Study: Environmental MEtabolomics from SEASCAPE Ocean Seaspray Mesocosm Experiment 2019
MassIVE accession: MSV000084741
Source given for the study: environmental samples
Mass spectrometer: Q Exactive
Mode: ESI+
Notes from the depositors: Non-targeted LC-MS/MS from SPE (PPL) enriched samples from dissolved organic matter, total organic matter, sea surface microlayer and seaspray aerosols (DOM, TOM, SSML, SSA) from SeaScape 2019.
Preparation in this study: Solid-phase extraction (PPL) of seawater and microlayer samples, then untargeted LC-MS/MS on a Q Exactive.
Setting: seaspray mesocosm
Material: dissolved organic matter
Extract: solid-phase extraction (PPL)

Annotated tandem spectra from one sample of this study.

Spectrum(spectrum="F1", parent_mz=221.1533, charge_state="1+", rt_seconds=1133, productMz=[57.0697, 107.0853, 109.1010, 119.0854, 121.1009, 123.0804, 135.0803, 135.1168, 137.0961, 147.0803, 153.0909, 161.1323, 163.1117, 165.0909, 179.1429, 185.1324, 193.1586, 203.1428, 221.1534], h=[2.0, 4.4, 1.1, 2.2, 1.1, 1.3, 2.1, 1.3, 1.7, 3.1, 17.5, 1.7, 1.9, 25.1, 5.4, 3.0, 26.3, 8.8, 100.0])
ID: Composition C14H21O2+; not identified further. Estimated probability 1.00.
Peak formulas, by exact mass: 57.0697: C4H9+; 107.0853: C8H11+; 109.1010: C8H13+; 119.0854: C9H11+; 121.1009: C9H13+; 123.0804: C8H11O+ loss of C6H10O; 135.0803: C9H11O+ loss of C5H10O; 135.1168: C10H15+ loss of C4H6O2; 137.0961: C9H13O+ loss of C5H8O; 147.0803: C10H11O+ loss of C4H10O; 153.0909: C9H13O2+ loss of C5H8; 161.1323: C12H17+ loss of C2H4O2; 163.1117: C11H15O+ loss of C3H6O; 165.0909: C10H13O2+ loss of C4H8; 179.1429: C12H19O+ loss of C2H2O; 185.1324: C14H17+ loss of 2 H2O; 193.1586: C13H21O+ loss of CO; 203.1428: C14H19O+ loss of H2O; 221.1534: precursor

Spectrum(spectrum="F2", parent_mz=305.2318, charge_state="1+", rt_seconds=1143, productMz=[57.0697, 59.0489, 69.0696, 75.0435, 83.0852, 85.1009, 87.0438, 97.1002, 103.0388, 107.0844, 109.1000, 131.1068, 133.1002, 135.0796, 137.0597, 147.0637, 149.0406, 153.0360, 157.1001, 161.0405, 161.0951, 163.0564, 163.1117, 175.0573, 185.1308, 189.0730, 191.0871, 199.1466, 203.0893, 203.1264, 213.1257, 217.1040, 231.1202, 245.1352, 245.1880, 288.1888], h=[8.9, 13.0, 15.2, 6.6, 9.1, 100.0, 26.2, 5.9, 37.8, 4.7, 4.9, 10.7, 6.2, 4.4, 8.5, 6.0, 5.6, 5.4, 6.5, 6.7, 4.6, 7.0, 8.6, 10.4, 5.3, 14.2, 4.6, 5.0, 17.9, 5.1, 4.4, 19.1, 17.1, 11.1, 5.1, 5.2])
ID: Ion C16H33O5+, likely [M+H]+ of C16H32O5; structure open. Class: Carboxylic acids and derivatives. Estimated probability 0.94.
Peak formulas, by exact mass: 57.0697: C4H9+; 59.0489: C3H7O+; 69.0696: C5H9+; 75.0435: C3H7O2+; 83.0852: C6H11+; 85.1009: C6H13+; 87.0438: C4H7O2+; 97.1002: C7H13+; 103.0388: C4H7O3+; 107.0844: C8H11+; 109.1000: C8H13+; 131.1068: C7H15O2+; 133.1002: C10H13+; 135.0796: C9H11O+; 137.0597: C8H9O2+; 157.1001: C12H13+; 161.0951: C11H13O+; 163.1117: C11H15O+

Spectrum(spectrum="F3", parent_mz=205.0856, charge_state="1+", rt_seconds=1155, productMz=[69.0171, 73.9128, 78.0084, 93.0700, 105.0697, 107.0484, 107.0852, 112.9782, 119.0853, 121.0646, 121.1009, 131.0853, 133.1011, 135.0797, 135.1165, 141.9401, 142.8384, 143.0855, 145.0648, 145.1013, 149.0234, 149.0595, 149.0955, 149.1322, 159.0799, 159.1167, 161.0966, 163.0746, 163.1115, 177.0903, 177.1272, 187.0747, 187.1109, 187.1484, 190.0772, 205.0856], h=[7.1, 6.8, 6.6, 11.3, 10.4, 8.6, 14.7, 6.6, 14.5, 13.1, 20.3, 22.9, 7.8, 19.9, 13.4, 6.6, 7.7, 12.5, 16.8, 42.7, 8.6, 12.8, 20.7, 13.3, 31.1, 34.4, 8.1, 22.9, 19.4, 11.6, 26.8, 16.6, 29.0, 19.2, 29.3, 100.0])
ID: Composition C12H13O3+; not identified further. Estimated probability 0.99.
Peak formulas, by exact mass: 93.0700: C7H9+; 105.0697: C8H9+; 107.0484: C7H7O+ loss of C5H6O2; 107.0852: C8H11+ loss of C4H2O3; 119.0853: C9H11+ loss of C3H2O3; 121.0646: C8H9O+ loss of C4H4O2; 121.1009: C9H13+ loss of C3O3; 131.0853: C10H11+ loss of C2H2O3; 133.1011: C10H13+ loss of C2O3; 135.0797: C9H11O+ loss of C3H2O2; 143.0855: C11H11+ loss of CH2O3; 145.0648: C10H9O+ loss of C2H4O2; 149.0234: C8H5O3+ loss of C4H8; 149.0595: C9H9O2+ loss of C3H4O; 149.0955: C10H13O+ loss of C2O2; 159.0799: C11H11O+ loss of CH2O2; 161.0966: C11H13O+ loss of CO2; 163.0746: C10H11O2+ loss of C2H2O; 177.0903: C11H13O2+ loss of CO; 187.0747: C12H11O2+ loss of H2O; 205.0856: precursor

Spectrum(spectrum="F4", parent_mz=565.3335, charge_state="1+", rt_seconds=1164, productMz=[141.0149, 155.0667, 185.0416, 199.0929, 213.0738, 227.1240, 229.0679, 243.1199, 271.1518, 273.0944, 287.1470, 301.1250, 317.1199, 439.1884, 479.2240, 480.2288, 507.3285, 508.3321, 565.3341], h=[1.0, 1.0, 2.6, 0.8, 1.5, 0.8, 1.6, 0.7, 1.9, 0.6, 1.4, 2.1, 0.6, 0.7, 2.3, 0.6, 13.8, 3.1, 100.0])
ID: Ion C29H50NaO9+, likely [M+Na]+ of C29H50O9; structure open. Class: Benzene and substituted derivatives. Estimated probability 0.99.
Peak formulas, by exact mass: 141.0149: C4H6NaO4+; 155.0667: C6H12NaO3+; 185.0416: C6H10NaO5+; 199.0929: C8H16NaO4+; 213.0738: C8H14NaO5+; 227.1240: C10H20NaO4+; 229.0679: C8H14NaO6+; 243.1199: C10H20NaO5+; 271.1518: C12H24NaO5+; 273.0944: C10H18NaO7+; 287.1470: C12H24NaO6+; 301.1250: C12H22NaO7+; 317.1199: C12H22NaO8+; 479.2240: C23H36NaO9+ loss of C6H14; 507.3285: C27H48NaO7+ loss of C2H2O2; 565.3341: precursor
Chance of each structure for C29H50O9 [M+Na]+: CCCCCCC(C)(C)c1ccc(OCCOCCOCCOCCOCCOCCOCC(=O)O)cc1 (in silico), p=9%; CCC(C)CCC(CC)c1ccc(OCCOCCOCCOCCOCCOCCOCC(=O)O)cc1, p=5%; not listed, p=86%

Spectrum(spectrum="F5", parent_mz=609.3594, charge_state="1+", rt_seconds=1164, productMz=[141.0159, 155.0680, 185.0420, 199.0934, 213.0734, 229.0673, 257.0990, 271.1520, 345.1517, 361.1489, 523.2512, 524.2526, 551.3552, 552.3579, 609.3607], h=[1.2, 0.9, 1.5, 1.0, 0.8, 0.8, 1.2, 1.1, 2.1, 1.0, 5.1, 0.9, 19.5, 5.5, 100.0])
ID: Ion C31H54NaO10+, likely [M+Na]+ of C31H54O10; structure open. Estimated probability 0.93.
Peak formulas, by exact mass: 141.0159: C4H6NaO4+; 155.0680: C6H12NaO3+; 185.0420: C6H10NaO5+; 199.0934: C8H16NaO4+; 213.0734: C8H14NaO5+; 229.0673: C8H14NaO6+; 257.0990: C10H18NaO6+; 271.1520: C12H24NaO5+; 345.1517: C14H26NaO8+; 361.1489: C16H25O9+; 523.2512: C25H40NaO10+ loss of C6H14; 609.3607: precursor
Chance of each structure for C31H54O10 [M+Na]+: CCCCCCCCCc1ccc(OCCOCCOCCOCCOCCOCCOCCOCC(=O)O)cc1, p=24%; CCC(C)CCC(CC)c1ccc(OCCOCCOCCOCCOCCOCCOCCOCC(=O)O)cc1, p=5%; CCC(C)(C)CC(C)(C)c1ccc(OCCOCCOCCOCCOCCOCCOCCOCC(=O)O)cc1 (in silico), p=4%; CCCCCCC(C)(C)c1ccc(OCCOCCOCCOCCOCCOCCOCCOCC(=O)O)cc1 (in silico), p=3%; not listed, p=64%

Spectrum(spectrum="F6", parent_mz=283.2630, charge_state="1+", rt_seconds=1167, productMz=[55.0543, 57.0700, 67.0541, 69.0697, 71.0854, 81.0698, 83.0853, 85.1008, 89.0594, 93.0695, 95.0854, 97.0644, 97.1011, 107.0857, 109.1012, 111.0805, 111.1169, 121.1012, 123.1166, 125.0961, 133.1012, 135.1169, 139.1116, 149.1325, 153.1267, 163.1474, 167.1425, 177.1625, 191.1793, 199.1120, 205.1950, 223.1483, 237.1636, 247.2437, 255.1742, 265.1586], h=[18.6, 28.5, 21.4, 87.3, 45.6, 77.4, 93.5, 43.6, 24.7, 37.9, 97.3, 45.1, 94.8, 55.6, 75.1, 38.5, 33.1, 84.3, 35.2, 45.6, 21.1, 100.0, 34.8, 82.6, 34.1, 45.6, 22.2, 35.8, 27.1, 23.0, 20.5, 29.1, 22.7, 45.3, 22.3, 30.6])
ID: Composition C18H35O2+; not identified further. Estimated probability 1.00.
Peak formulas, by exact mass: 55.0543: C4H7+; 57.0700: C4H9+; 67.0541: C5H7+; 69.0697: C5H9+; 71.0854: C5H11+; 81.0698: C6H9+; 83.0853: C6H11+; 85.1008: C6H13+; 93.0695: C7H9+; 95.0854: C7H11+; 97.0644: C6H9O+; 97.1011: C7H13+; 107.0857: C8H11+; 109.1012: C8H13+; 111.0805: C7H11O+; 111.1169: C8H15+; 121.1012: C9H13+; 123.1166: C9H15+; 125.0961: C8H13O+; 133.1012: C10H13+; 135.1169: C10H15+; 139.1116: C9H15O+; 149.1325: C11H17+; 153.1267: C10H17O+; 167.1425: C11H19O+; 205.1950: C15H25+ loss of C3H10O2

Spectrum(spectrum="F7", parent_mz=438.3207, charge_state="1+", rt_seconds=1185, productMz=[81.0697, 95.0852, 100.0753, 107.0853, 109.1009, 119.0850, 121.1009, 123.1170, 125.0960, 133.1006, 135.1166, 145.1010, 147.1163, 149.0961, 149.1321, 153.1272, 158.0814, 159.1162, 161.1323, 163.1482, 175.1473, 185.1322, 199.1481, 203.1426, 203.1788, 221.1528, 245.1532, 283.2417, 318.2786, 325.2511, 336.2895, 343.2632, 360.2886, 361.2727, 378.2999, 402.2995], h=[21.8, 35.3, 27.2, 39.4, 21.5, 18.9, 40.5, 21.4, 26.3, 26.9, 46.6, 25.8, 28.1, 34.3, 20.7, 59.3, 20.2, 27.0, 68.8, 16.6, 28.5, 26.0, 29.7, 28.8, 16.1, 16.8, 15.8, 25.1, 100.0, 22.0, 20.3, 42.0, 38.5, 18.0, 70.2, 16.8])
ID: Composition C25H44NO5+; not identified further. Estimated probability 0.99.
Peak formulas, by exact mass: 81.0697: C6H9+; 95.0852: C7H11+; 100.0753: C5H10NO+; 107.0853: C8H11+; 109.1009: C8H13+; 119.0850: C9H11+; 121.1009: C9H13+; 123.1170: C9H15+; 125.0960: C8H13O+; 133.1006: C10H13+; 135.1166: C10H15+; 145.1010: C11H13+; 147.1163: C11H15+; 149.0961: C10H13O+; 149.1321: C11H17+; 153.1272: C10H17O+; 158.0814: C7H12NO3+; 159.1162: C12H15+; 161.1323: C12H17+; 163.1482: C12H19+; 175.1473: C13H19+; 185.1322: C14H17+; 199.1481: C15H19+; 203.1426: C14H19O+; 203.1788: C15H23+; 221.1528: C14H21O2+; 318.2786: C21H36NO+; 325.2511: C23H33O+; 336.2895: C21H38NO2+; 343.2632: C23H35O2+ loss of C2H9NO3; 360.2886: C23H38NO2+ loss of C2H6O3; 361.2727: C23H37O3+ loss of C2H7NO2; 378.2999: C23H40NO3+ loss of C2H4O2; 402.2995: C25H40NO3+ loss of 2 H2O

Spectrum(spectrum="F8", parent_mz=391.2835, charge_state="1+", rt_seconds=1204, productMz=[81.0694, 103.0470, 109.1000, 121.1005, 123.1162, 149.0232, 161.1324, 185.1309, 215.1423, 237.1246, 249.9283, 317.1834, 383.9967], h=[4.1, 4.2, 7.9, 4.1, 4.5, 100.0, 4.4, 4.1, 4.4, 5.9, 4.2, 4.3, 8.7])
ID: Composition C24H39O4+; not identified further. Class: Benzene and substituted derivatives. Estimated probability 0.98.
Peak formulas, by exact mass: 81.0694: C6H9+; 121.1005: C9H13+; 123.1162: C9H15+; 149.0232: C8H5O3+; 161.1324: C12H17+; 215.1423: C15H19O+
Chance of each structure for C24H40O5 [M+H-H2O]+: Butaprost, CCCC1(C(O)CC=CC2C(O)CC(=O)C2CCCCCCC(=O)OC)CCC1, p=26%; not listed, p=74%

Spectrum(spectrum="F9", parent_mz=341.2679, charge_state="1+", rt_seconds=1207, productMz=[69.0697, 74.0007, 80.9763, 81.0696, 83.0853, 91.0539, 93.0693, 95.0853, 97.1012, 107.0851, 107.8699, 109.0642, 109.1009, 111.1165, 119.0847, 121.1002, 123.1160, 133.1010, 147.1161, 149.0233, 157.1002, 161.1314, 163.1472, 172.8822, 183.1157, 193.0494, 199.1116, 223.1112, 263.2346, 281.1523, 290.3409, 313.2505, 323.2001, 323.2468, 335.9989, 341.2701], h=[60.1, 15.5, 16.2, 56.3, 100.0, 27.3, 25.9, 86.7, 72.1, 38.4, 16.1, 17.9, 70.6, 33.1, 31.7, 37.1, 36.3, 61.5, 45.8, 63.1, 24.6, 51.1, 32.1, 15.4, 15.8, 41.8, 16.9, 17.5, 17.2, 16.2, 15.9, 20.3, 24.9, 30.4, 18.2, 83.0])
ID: Ion C20H37O4+, likely [M+H]+ of C20H36O4; structure open. Estimated probability 0.92.
Peak formulas, by exact mass: 69.0697: C5H9+; 81.0696: C6H9+; 83.0853: C6H11+; 91.0539: C7H7+; 93.0693: C7H9+; 95.0853: C7H11+; 97.1012: C7H13+; 107.0851: C8H11+; 109.0642: C7H9O+; 109.1009: C8H13+; 111.1165: C8H15+; 119.0847: C9H11+; 121.1002: C9H13+; 123.1160: C9H15+; 133.1010: C10H13+; 147.1161: C11H15+; 157.1002: C12H13+; 161.1314: C12H17+; 163.1472: C12H19+; 183.1157: C14H15+; 341.2701: precursor
Chance of each structure for C20H36O4 [M+H]+: [(E)-16-acetyloxyhexadec-8-enyl] acetate, CC(=O)OCCCCCCCC=CCCCCCCCOC(C)=O, p=15%; not listed, p=85%

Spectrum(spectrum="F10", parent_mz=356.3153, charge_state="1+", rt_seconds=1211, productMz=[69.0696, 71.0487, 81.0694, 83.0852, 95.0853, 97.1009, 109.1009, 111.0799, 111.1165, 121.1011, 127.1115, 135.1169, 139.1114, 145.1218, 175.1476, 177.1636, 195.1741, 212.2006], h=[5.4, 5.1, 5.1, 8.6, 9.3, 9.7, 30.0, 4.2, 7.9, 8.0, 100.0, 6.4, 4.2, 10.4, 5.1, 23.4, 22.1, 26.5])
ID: Composition C21H42NO3+; not identified further. Estimated probability 0.94.
Peak formulas, by exact mass: 69.0696: C5H9+; 71.0487: C4H7O+; 81.0694: C6H9+; 83.0852: C6H11+; 95.0853: C7H11+; 97.1009: C7H13+; 109.1009: C8H13+; 111.0799: C7H11O+; 111.1165: C8H15+; 121.1011: C9H13+; 127.1115: C8H15O+; 135.1169: C10H15+; 139.1114: C9H15O+; 145.1218: C8H17O2+; 175.1476: C13H19+; 177.1636: C13H21+; 195.1741: C13H23O+; 212.2006: C13H26NO+

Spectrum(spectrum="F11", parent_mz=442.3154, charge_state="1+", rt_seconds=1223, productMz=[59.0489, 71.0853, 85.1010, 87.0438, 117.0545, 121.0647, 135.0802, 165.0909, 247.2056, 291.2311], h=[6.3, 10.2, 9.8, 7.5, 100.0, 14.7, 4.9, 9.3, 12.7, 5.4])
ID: Composition C24H44NO6+; not identified further. Class: Phenol ethers. Estimated probability 1.00.
Peak formulas, by exact mass: 59.0489: C3H7O+; 71.0853: C5H11+; 85.1010: C6H13+; 87.0438: C4H7O2+; 117.0545: C5H9O3+; 121.0647: C8H9O+; 135.0802: C9H11O+; 165.0909: C10H13O2+; 247.2056: C17H27O+; 291.2311: C19H31O2+

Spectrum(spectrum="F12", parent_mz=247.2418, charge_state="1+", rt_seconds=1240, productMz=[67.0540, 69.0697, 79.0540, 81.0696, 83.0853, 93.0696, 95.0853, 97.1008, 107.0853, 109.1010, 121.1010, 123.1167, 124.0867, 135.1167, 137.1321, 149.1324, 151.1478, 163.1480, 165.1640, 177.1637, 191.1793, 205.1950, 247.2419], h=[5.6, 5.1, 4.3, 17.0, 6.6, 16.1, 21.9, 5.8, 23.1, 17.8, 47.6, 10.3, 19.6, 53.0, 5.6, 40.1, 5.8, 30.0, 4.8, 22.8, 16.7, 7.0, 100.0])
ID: Composition C18H31+; not identified further. May be an in-source fragment. Estimated probability 1.00.
Peak formulas, by exact mass: 67.0540: C5H7+; 69.0697: C5H9+; 79.0540: C6H7+; 81.0696: C6H9+; 83.0853: C6H11+; 93.0696: C7H9+; 95.0853: C7H11+; 97.1008: C7H13+; 107.0853: C8H11+; 109.1010: C8H13+; 121.1010: C9H13+; 123.1167: C9H15+; 135.1167: C10H15+; 137.1321: C10H17+; 149.1324: C11H17+ loss of C7H14; 151.1478: C11H19+ loss of C7H12; 163.1480: C12H19+ loss of C6H12; 165.1640: C12H21+ loss of C6H10; 177.1637: C13H21+ loss of C5H10; 191.1793: C14H23+ loss of C4H8; 205.1950: C15H25+ loss of C3H6; 247.2419: precursor

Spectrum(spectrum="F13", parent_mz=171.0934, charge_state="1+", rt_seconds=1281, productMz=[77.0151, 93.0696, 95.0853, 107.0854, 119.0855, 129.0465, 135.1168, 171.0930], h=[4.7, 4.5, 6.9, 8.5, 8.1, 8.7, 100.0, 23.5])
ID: Composition C10H16Cl+; not identified further. Estimated probability 0.99.
Peak formulas, by exact mass: 77.0151: C3H6Cl+ loss of C7H10; 93.0696: C7H9+ loss of C3H7Cl; 95.0853: C7H11+ loss of C3H5Cl; 107.0854: C8H11+ loss of C2H5Cl; 129.0465: C7H10Cl+ loss of C3H6; 135.1168: C10H15+ loss of HCl; 171.0930: precursor
Chance of each structure for C10H15Cl [M+H]+: 2-chloro-1-methyl-4-prop-1-en-2-ylcyclohexene, C=C(C)C1CCC(C)=C(Cl)C1, p=9%; 7-(chloromethyl)-1,7-dimethylbicyclo[2.2.1]hept-2-ene, CC12C=CC(CC1)C2(C)CCl, p=7%; not listed, p=84%

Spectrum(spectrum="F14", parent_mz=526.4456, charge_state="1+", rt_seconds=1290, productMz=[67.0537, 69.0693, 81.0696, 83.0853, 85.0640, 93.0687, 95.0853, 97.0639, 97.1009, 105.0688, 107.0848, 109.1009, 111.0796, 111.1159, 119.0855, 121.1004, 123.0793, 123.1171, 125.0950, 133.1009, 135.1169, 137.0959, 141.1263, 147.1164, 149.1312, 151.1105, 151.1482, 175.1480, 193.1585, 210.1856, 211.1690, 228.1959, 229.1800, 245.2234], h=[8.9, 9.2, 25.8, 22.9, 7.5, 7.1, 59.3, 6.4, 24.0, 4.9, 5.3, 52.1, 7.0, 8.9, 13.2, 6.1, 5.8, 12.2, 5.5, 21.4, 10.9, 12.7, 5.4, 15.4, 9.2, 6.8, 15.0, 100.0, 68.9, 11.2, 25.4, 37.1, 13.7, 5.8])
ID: Level 4: C31H60NO5+.
Peak formulas, by exact mass: 67.0537: C5H7+; 69.0693: C5H9+; 81.0696: C6H9+; 83.0853: C6H11+; 85.0640: C5H9O+; 93.0687: C7H9+; 95.0853: C7H11+; 97.0639: C6H9O+; 97.1009: C7H13+; 105.0688: C8H9+; 107.0848: C8H11+; 109.1009: C8H13+; 111.0796: C7H11O+; 111.1159: C8H15+; 119.0855: C9H11+; 121.1004: C9H13+; 123.0793: C8H11O+; 123.1171: C9H15+; 125.0950: C8H13O+; 133.1009: C10H13+; 135.1169: C10H15+; 137.0959: C9H13O+; 141.1263: C9H17O+; 147.1164: C11H15+; 151.1482: C11H19+; 175.1480: C13H19+; 193.1585: C13H21O+; 210.1856: C13H24NO+; 211.1690: C13H23O2+; 228.1959: C13H26NO2+; 229.1800: C13H25O3+

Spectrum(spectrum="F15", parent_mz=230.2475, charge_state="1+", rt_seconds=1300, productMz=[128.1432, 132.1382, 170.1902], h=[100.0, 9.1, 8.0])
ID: Composition C14H32NO+; not identified further. Estimated probability 0.99.
Peak formulas, by exact mass: 128.1432: C8H18N+; 132.1382: C7H18NO+ loss of C7H14; 170.1902: C11H24N+ loss of C3H8O

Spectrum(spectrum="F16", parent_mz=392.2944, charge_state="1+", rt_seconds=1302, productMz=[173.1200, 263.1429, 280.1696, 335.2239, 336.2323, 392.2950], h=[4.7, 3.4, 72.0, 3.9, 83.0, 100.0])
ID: Ion C27H38NO+, likely [M+H]+ of C27H37NO; structure open. Estimated probability 0.81.
Peak formulas, by exact mass: 263.1429: C19H19O+; 280.1696: C19H22NO+; 336.2323: C23H30NO+ loss of C4H8; 392.2950: precursor

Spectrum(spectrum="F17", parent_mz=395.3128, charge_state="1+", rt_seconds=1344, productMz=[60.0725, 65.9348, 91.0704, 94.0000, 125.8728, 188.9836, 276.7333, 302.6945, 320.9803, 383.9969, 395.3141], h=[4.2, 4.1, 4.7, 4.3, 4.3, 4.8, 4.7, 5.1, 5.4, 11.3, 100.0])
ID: Unassigned.

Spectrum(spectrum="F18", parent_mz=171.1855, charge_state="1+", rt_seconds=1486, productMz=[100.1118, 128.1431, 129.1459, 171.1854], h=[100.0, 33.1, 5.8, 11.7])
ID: Composition C10H23N2+; not identified further. Estimated probability 1.00.
Peak formulas, by exact mass: 100.1118: C6H14N+ loss of C4H9N; 128.1431: C8H18N+ loss of C2H5N; 171.1854: precursor
